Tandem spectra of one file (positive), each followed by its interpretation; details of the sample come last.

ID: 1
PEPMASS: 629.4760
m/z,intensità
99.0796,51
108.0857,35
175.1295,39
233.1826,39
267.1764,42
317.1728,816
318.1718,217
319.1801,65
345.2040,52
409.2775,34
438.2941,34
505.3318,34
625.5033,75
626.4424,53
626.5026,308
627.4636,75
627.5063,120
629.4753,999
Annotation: Not annotated. Observed at 580 s.

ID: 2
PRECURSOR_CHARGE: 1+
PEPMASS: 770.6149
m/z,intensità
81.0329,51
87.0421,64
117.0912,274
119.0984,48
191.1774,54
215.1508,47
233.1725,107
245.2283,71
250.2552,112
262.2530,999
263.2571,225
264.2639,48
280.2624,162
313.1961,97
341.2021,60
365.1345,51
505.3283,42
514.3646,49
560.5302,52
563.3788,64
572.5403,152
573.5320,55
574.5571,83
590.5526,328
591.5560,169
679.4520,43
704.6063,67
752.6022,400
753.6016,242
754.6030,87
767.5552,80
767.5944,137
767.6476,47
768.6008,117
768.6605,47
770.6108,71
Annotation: C44H84NO9+; most likely C44H83NO9 as [M+H]+. No structure assigned. Class: Sphingolipids. Observed at 580 s.
Annotated peaks: 81.0329 C5H5O+ | 117.0912 C6H13O2+ | 262.2530 C18H32N+ | 280.2624 C18H34NO+ | 313.1961 C24H25+ | 572.5403 C38H70NO2+ | 574.5571 C38H72NO2+ | 590.5526 C38H72NO3+ | 704.6063 C40H82NO8+ | 752.6022 C44H82NO8+ | 770.6108 C44H84NO9+ (precursor)

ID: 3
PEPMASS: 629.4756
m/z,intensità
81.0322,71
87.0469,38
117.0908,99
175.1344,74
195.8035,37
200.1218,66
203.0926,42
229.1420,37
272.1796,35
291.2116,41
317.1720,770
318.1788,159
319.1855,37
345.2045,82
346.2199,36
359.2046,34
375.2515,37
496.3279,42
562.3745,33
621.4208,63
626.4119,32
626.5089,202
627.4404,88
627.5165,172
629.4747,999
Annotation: Not annotated. Observed at 581 s.

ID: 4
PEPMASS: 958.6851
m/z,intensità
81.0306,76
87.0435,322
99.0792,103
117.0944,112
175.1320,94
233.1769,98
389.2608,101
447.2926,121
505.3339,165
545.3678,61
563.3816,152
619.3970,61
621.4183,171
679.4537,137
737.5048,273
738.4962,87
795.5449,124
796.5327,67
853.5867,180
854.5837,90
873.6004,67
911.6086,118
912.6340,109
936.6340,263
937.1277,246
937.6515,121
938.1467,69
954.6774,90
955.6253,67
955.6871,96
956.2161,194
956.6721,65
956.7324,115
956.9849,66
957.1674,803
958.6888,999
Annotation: Unknown. Observed at 589 s.

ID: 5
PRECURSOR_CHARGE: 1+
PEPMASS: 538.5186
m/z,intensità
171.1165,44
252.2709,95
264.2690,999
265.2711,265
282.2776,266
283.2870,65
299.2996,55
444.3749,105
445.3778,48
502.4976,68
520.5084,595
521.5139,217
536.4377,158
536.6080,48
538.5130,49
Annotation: Head-group and chain ions give ceramide: Cer 18:1;O2/16:0, C34H67NO3, [M+H]+. Observed at 594 s.
Annotated peaks: 171.1165 C13H15+ | 264.2690 C18H34N+ | 502.4976 C34H64NO+ | 520.5084 C34H66NO2+ | 538.5130 C34H68NO3+ (precursor)

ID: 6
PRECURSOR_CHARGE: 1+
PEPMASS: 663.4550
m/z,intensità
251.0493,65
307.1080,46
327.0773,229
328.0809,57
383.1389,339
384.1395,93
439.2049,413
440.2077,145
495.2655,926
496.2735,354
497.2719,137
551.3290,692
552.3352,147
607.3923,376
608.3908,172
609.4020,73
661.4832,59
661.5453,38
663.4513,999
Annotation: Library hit: Tris(2,4-di-tert-butylphenyl)phosphate; C42H63O4P; [M+H]+; c1cc(OP(=O)(Oc2ccc(C(C)(C)C)cc2C(C)(C)C)Oc2ccc(C(C)(C)C)cc2C(C)(C)C)c(C(C)(C)C)cc1C(C)(C)C. Compound class: Organic acids and derivatives > Organic phosphoric acids and derivatives. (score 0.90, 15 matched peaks). Observed at 616 s.
Annotated peaks: 327.0773 C18H16O4P+ | 439.2049 C26H32O4P+ | 495.2655 C30H40O4P+ | 496.2735 C30H41O4P+• | 551.3290 C34H48O4P+ | 607.3923 C38H56O4P+ | 663.4513 C42H64O4P+ (precursor)

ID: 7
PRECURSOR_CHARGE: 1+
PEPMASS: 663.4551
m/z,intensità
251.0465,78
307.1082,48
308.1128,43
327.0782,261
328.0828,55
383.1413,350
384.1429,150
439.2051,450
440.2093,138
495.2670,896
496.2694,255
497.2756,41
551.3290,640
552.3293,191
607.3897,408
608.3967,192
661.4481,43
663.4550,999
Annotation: C42H63O4P, seen as [M+H]+. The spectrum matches Tris(2,4-di-tert-butylphenyl)phosphate, CC(C)(C)c1ccc(OP(=O)(Oc2ccc(C(C)(C)C)cc2C(C)(C)C)Oc2ccc(C(C)(C)C)cc2C(C)(C)C)c(C(C)(C)C)c1 (MSI level 2). Compound class: Organic phosphoric acids and derivatives. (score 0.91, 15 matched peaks). Observed at 617 s.
Annotated peaks: 327.0782 C18H16O4P+ | 383.1413 C22H24O4P+ | 495.2670 C30H40O4P+ | 551.3290 C34H48O4P+ | 607.3897 C38H56O4P+ | 608.3967 C38H57O4P+• | 663.4550 C42H64O4P+ (precursor)

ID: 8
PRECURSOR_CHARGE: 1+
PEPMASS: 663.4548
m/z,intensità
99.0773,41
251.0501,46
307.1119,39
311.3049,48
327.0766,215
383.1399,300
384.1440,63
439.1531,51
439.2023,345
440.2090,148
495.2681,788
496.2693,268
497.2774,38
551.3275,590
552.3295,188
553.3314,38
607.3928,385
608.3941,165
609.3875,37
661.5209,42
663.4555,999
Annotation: Putatively Tris(2,4-di-tert-butylphenyl)phosphate (C42H63O4P, [M+H]+): CC(C)(C)c1ccc(OP(=O)(Oc2ccc(C(C)(C)C)cc2C(C)(C)C)Oc2ccc(C(C)(C)C)cc2C(C)(C)C)c(C(C)(C)C)c1. (Organic acids and derivatives / Organic phosphoric acids and derivatives). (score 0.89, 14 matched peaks). Observed at 617 s.
Annotated peaks: 383.1399 C22H24O4P+ | 439.2023 C26H32O4P+ | 551.3275 C34H48O4P+ | 607.3928 C38H56O4P+ | 663.4555 C42H64O4P+ (precursor)

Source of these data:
Organism: Homo sapiens
MS platform: maXis
Preparation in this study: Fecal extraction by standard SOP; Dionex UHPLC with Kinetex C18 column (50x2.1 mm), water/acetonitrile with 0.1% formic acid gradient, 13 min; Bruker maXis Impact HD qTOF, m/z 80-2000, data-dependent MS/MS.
Material: feces
Project: Danone fermentation study
Keywords: fecal, fermentation, fermented foods
